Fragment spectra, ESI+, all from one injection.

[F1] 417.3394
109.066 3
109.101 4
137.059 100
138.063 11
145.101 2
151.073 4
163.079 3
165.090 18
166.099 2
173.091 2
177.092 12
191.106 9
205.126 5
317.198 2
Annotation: The ion is C27H45O3+. (p = 0.90). Observed at 9.3 min.
Assigned peaks: m/z 109.101 C8H13+ | m/z 137.059 C8H9O2+ | m/z 165.090 C10H13O2+ | m/z 177.092 C11H13O2+ | m/z 191.106 C12H15O2+

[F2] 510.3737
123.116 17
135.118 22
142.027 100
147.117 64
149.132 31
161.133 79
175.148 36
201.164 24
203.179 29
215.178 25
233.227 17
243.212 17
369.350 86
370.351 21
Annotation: [M+H]+ of C29H52NO4P; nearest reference CC(C)CCCC(C)C1CCC2C3CC=C4CC(OP(=O)(O)OCCN)CCC4(C)C3CCC12C, or a close isomer. Observed at 9.9 min.
Assigned peaks: m/z 123.116 C9H15+ | m/z 135.118 C10H15+ | m/z 142.027 C2H9NO4P+ | m/z 147.117 C11H15+ | m/z 149.132 C11H17+ | m/z 161.133 C12H17+ | m/z 175.148 C13H19+ | m/z 201.164 C15H21+ | m/z 203.179 C15H23+ | m/z 233.227 C17H29+ | m/z 243.212 C18H27+ | m/z 369.350 C27H45+

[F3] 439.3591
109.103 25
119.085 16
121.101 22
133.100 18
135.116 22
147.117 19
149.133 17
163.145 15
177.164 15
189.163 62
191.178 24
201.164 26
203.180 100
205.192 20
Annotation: The ion is C30H47O2+. Class: Prenol lipids. (p = 1.00). Observed at 9.9 min.
Assigned peaks: m/z 119.085 C9H11+ | m/z 121.101 C9H13+ | m/z 135.116 C10H15+ | m/z 147.117 C11H15+ | m/z 149.133 C11H17+ | m/z 177.164 C13H21+ | m/z 189.163 C14H21+ | m/z 191.178 C14H23+ | m/z 201.164 C15H21+ | m/z 203.180 C15H23+

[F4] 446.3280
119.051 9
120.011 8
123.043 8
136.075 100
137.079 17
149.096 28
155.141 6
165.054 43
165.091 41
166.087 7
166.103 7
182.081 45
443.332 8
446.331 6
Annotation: The ion is C27H44NO4+. Class: Carboxylic acids and derivatives. (p = 1.00). Observed at 10.0 min.
Assigned peaks: m/z 136.075 C8H10NO+ | m/z 149.096 C10H13O+ | m/z 165.054 C9H9O3+ | m/z 165.091 C10H13O2+ | m/z 166.087 C9H12NO2+ | m/z 182.081 C9H12NO3+ | m/z 446.331 precursor

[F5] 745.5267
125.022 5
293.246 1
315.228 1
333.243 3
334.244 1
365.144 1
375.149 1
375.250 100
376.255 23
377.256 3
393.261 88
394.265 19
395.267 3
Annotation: Unknown. Observed at 10.1 min.

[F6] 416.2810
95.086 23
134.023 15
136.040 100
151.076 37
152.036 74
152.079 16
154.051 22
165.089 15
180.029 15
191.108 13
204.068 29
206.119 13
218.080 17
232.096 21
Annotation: C25H38NO4+; most likely C25H37NO4 as [M+H]+. No structure assigned. Class: Benzene and substituted derivatives. (p = 0.92). Observed at 10.5 min.
Assigned peaks: m/z 95.086 C7H11+ | m/z 134.023 C7H4NO2+ | m/z 136.040 C7H6NO2+ | m/z 151.076 C9H11O2+ | m/z 180.029 C8H6NO4+ | m/z 191.108 C12H15O2+ | m/z 218.080 C12H12NO3+ | m/z 232.096 C13H14NO3+

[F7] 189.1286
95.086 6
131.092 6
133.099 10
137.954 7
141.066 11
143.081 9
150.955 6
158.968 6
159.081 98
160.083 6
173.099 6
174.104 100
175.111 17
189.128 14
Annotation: The ion is C13H17O+. (p = 0.94). Observed at 10.6 min.
Assigned peaks: m/z 95.086 C7H11+ | m/z 159.081 C11H11O+ | m/z 174.104 C12H14O+• | m/z 189.128 precursor

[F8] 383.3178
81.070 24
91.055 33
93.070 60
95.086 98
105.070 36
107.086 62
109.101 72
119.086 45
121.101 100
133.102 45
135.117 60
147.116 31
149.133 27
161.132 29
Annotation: C23H43O4+; most likely C23H42O4 as [M+H]+. No structure assigned. (p = 0.96). Observed at 10.7 min.
Assigned peaks: m/z 81.070 C6H9+ | m/z 93.070 C7H9+ | m/z 95.086 C7H11+ | m/z 105.070 C8H9+ | m/z 107.086 C8H11+ | m/z 109.101 C8H13+ | m/z 119.086 C9H11+ | m/z 121.101 C9H13+ | m/z 133.102 C10H13+ | m/z 135.117 C10H15+ | m/z 149.133 C11H17+ | m/z 161.132 C12H17+

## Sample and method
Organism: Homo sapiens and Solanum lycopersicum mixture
Instrument: maXis
Preparation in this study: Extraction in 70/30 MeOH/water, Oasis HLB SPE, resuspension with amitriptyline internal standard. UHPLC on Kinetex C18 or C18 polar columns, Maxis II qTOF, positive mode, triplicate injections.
Extract: 70/30 methanol/water, SPE Oasis HLB
Material: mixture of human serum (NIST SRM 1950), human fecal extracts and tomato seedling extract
Serum percent: 0
Title: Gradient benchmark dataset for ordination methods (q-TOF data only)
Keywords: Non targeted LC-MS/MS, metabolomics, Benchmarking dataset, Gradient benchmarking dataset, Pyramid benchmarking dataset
